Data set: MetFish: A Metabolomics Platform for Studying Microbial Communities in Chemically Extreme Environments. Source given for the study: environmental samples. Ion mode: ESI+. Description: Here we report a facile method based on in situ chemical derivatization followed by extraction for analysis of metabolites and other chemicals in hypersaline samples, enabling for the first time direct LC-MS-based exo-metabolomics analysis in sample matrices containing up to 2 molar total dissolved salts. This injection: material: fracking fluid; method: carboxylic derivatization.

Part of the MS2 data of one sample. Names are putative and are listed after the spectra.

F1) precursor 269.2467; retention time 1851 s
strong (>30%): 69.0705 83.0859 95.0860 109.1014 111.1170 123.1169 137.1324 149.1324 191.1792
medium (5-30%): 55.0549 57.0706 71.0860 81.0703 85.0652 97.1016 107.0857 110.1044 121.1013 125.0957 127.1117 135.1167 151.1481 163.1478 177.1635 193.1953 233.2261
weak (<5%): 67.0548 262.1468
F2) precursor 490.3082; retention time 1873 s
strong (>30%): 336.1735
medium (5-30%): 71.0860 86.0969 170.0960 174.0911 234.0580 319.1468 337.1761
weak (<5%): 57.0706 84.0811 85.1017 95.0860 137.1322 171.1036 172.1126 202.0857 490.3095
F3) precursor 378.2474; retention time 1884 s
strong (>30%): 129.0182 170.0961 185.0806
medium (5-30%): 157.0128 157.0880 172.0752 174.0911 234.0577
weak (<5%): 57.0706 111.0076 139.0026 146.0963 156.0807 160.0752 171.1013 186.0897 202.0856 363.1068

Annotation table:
F1 (269.2467): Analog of FA 16:1; mass difference +14.0157, +CH2. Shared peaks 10, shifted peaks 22. That gives C17H32O2 ([M+H]+). Probably one more CH2 (methylated form or homolog); the site is not known. Treat the relationship as a lead only.
Assigned peaks: m/z 55.0549 C4H7+ | m/z 57.0706 C4H9+ | m/z 67.0548 C5H7+ | m/z 69.0705 C5H9+ | m/z 71.0860 C5H11+ | m/z 81.0703 C6H9+ | m/z 83.0859 C6H11+ | m/z 85.0652 C5H9O+ | m/z 95.0860 C7H11+ | m/z 97.1016 C7H13+ | m/z 107.0857 C8H11+ | m/z 109.1014 C8H13+ | m/z 111.1170 C8H15+ | m/z 121.1013 C9H13+ | m/z 123.1169 C9H15+ | m/z 125.0957 C8H13O+ | m/z 127.1117 C8H15O+ | m/z 135.1167 C10H15+ | m/z 137.1324 C10H17+ | m/z 151.1481 C11H19+ | m/z 191.1792 C14H23+
F2 (490.3082): Likely formula C27H43N3O3S ([M+H]+, ion C27H44N3O3S+). Likely class: Naphthalenes.
Possible structures for C27H43N3O3S [M+H]+ (probability): 0.15 CCCCCCCCCC(=O)NCCCCCNS(=O)(=O)c1cccc2c(N(C)C)cccc12 (in silico) | 0.85 none of these
Assigned peaks: m/z 57.0706 C4H9+ | m/z 71.0860 C5H11+ | m/z 85.1017 C6H13+ | m/z 86.0969 C5H12N+ | m/z 95.0860 C7H11+ | m/z 137.1322 C10H17+ | m/z 170.0960 C12H12N+ | m/z 172.1126 C12H14N+ | m/z 174.0911 C11H12NO+ | m/z 234.0580 C12H12NO2S+ | m/z 336.1735 C17H26N3O2S+ | m/z 490.3095 precursor
F3 (378.2474): Composition C18H36NO7+; not identified further. Likely class: Carboxylic acids and derivatives. Confidence 1.00.
Assigned peaks: m/z 129.0182 C5H5O4+ | m/z 157.0128 C6H5O5+ | m/z 170.0961 C12H12N+ | m/z 172.0752 C11H10NO+ | m/z 174.0911 C11H12NO+ | m/z 185.0806 C9H13O4+
